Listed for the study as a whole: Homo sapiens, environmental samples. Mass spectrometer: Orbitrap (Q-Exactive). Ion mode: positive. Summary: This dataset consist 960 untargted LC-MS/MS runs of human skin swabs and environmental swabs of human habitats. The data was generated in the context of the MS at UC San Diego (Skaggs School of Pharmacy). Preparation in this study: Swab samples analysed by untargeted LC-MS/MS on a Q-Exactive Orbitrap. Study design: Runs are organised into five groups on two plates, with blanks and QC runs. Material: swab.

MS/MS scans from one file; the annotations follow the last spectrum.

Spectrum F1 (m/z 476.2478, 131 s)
peak 85.0289 / 0.38 [C4H5O2+], peak 87.0448 / 0.44 [C4H7O2+], peak 89.0609 / 0.15 [C4H9O2+], peak 97.0299 / 0.58, peak 107.0495 / 0.72 [C7H7O+], peak 115.0392 / 0.96 [C5H7O3+], peak 123.1172 / 0.46 [C9H15+], peak 133.0495 / 1.00 [C5H9O4+], peak 145.0511 / 0.22, peak 149.0596 / 0.34 [C9H9O2+], peak 149.0961 / 0.36 [C10H13O+], peak 159.0673 / 0.21 [C10H9NO+•], peak 191.1078 / 0.11 [C12H15O2+], peak 216.1229 / 0.88 [C10H18NO4+], peak 244.1177 / 0.34 [C11H18NO5+], peak 245.1216 / 0.19 [C18H15N+•], peak 262.1280 / 0.64, peak 476.2487 / 0.62 [C22H38NO10+ precursor]
Spectrum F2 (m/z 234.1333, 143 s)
peak 89.0602 / 0.05 [C4H9O2+], peak 101.0600 / 0.04, peak 111.0443 / 0.17 [C6H7O2+], peak 129.0547 / 0.06 [C6H9O3+], peak 155.0701 / 0.27 [C8H11O3+], peak 173.0807 / 0.45 [C8H13O4+], peak 174.0840 / 0.06, peak 199.0963 / 0.07 [C10H15O4+], peak 217.1069 / 1.00 [C10H17O5+], peak 218.1102 / 0.14
Spectrum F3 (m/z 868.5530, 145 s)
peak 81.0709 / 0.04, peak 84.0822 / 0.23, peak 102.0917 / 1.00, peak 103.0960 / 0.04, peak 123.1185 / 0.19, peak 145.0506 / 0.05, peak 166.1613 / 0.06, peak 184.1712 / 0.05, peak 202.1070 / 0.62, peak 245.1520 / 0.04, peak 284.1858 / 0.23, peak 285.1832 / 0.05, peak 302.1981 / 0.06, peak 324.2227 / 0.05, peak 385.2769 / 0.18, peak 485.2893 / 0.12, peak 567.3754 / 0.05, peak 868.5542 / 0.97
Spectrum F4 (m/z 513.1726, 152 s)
peak 84.0301 / 0.01, peak 102.0929 / 0.01, peak 123.1176 / 0.01 [C9H15+], peak 137.0611 / 0.02 [C8H9O2+], peak 140.0688 / 0.01, peak 148.8873 / 0.01, peak 181.0493 / 0.12 [C9H9O4+], peak 202.1096 / 0.03, peak 260.1165 / 0.01, peak 284.6851 / 0.01, peak 446.2267 / 0.01, peak 505.1819 / 0.01, peak 513.1725 / 1.00 [C25H30NaO10+ precursor]
Spectrum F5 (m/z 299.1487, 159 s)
peak 83.0497 / 0.22 [C5H7O+], peak 85.0289 / 0.23 [C4H5O2+], peak 87.0445 / 0.09 [C4H7O2+], peak 99.0446 / 0.08 [C5H7O2+], peak 102.0928 / 0.04, peak 103.0393 / 0.10 [C4H7O3+], peak 107.0858 / 0.44 [C8H11+], peak 108.0902 / 0.05, peak 111.0443 / 0.27 [C6H7O2+], peak 119.0856 / 0.06 [C9H11+], peak 123.1170 / 0.08 [C9H15+], peak 129.0547 / 0.44 [C6H9O3+], peak 135.0804 / 1.00 [C9H11O+], peak 136.0838 / 0.13, peak 140.1086 / 0.06, peak 147.0651 / 0.24 [C6H11O4+], peak 165.0758 / 0.15 [C6H13O5+], peak 202.1070 / 0.06
Spectrum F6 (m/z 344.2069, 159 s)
peak 102.0924 / 0.05, peak 123.0430 / 0.08, peak 129.0549 / 0.11 [C6H9O3+], peak 131.0507 / 0.10, peak 133.0649 / 0.22 [C9H9O+], peak 135.0804 / 0.26 [C9H11O+], peak 137.0596 / 1.00 [C8H9O2+], peak 147.0661 / 0.04 [C6H11O4+], peak 151.0773 / 0.06, peak 163.0752 / 0.43 [C10H11O2+], peak 165.0761 / 0.12 [C6H13O5+], peak 181.0514 / 0.06, peak 295.1357 / 0.03
Spectrum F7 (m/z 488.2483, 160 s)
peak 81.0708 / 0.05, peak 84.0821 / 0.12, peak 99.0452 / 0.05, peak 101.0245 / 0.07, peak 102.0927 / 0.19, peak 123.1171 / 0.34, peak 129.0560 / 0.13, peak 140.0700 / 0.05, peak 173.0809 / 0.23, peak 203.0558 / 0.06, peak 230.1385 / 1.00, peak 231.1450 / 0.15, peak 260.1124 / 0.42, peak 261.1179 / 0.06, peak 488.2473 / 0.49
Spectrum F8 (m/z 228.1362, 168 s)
peak 81.0711 / 0.05, peak 93.0711 / 0.04 [C7H9+], peak 95.0867 / 0.04, peak 97.1024 / 0.05 [C7H13+], peak 98.9846 / 0.80 [H4O4P+], peak 107.0864 / 0.08 [C8H11+], peak 109.1027 / 0.12, peak 123.1182 / 0.05, peak 124.1134 / 0.09, peak 127.0156 / 0.85 [C2H8O4P+], peak 128.9521 / 0.05, peak 155.0469 / 0.79 [C4H12O4P+], peak 163.9423 / 0.15, peak 181.9537 / 0.15, peak 183.0780 / 1.00 [C6H16O4P+], peak 184.0831 / 0.05, peak 191.1422 / 0.04, peak 193.1237 / 0.04
Spectrum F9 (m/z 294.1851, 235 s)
peak 91.0547 / 0.50 [C7H7+], peak 92.0580 / 0.05, peak 105.0702 / 0.37 [C8H9+], peak 106.0735 / 0.03, peak 117.0701 / 0.38 [C9H9+], peak 118.0735 / 0.04, peak 155.0854 / 0.11 [C12H11+], peak 178.0775 / 0.03, peak 179.0852 / 0.04, peak 191.0853 / 0.18 [C15H11+], peak 192.0890 / 0.04, peak 205.1011 / 0.07 [C16H13+], peak 218.1088 / 0.09, peak 233.1322 / 1.00 [C18H17+], peak 234.1356 / 0.24, peak 294.1848 / 0.35 [C20H24NO+ precursor]
Spectrum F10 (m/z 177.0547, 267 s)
peak 91.0547 / 0.04 [C7H7+], peak 118.0865 / 0.04, peak 119.0493 / 0.15 [C8H7O+], peak 149.0233 / 1.00 [C8H5O3+], peak 150.0266 / 0.10
Spectrum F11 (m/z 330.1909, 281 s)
peak 81.0705 / 0.49 [C6H9+], peak 82.0660 / 0.05 [C5H8N+], peak 95.0871 / 0.07, peak 98.9846 / 0.12, peak 115.0392 / 0.19 [C5H7O3+], peak 116.0721 / 0.09, peak 123.1170 / 1.00 [C9H15+], peak 124.0870 / 0.09, peak 124.1205 / 0.12, peak 138.1277 / 0.21 [C9H16N+], peak 149.0619 / 0.10, peak 165.1159 / 0.08, peak 207.1239 / 0.12 [C9H19O5+]
Spectrum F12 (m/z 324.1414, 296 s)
peak 81.0704 / 0.15 [C6H9+], peak 95.0860 / 0.03, peak 115.0392 / 0.12 [C5H7O3+], peak 123.1170 / 0.57 [C9H15+], peak 124.1202 / 0.07, peak 133.0496 / 0.04, peak 155.0314 / 1.00 [C5H8NaO4+], peak 156.0347 / 0.07, peak 277.1407 / 0.66, peak 278.1442 / 0.13, peak 279.1199 / 0.05, peak 324.1413 / 0.40 [C14H23NNaO6+ precursor]

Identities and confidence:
F1 (476.2478): The ion is C22H38NO10+.
F2 (234.1333): The ion is C10H20NO5+.
F3 (868.5530): Unassigned.
F4 (513.1726): Ion C25H30NaO10+, likely [M+Na]+ of C25H30O10; structure open. Another ion of the same compound would help confirm this.
F5 (299.1487): Ion C15H23O6+, likely [M+H]+ of C15H22O6; structure open.
Possible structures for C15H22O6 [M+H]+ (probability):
- 14% Cc1ccc(C2OCC(O)C(C(O)C(O)CO)O2)cc1C
- 8% Cc1ccc(C2OC(CO)C(O)C(C(O)CO)O2)cc1C
- 6% Cc1ccc(C2OCC(O)C(C(O)C(O)CO)O2)c(C)c1
- 72% something else
F6 (344.2069): Ion C17H30NO6+, likely [M+NH4]+ of C17H26O6; structure open.
F7 (488.2483): Unassigned.
F8 (228.1362): Ion C8H23NO4P+, likely [M+NH4]+ of C8H19O4P; structure open.
Possible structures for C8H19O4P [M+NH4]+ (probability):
- 40% butyl diethyl phosphate, CCCCOP(=O)(OCC)OCC
- 3% diethyl 2-methylpropyl phosphate, CCOP(=O)(OCC)OCC(C)C
- 57% something else
F9 (294.1851): The ion is C20H24NO+.
F10 (177.0547): The ion is C10H9O3+.
F11 (330.1909): Ion C16H28NO6+, likely [M+H]+ of C16H27NO6; structure open.
F12 (324.1414): Ion C14H23NNaO6+, likely [M+Na]+ of C14H23NO6; structure open.
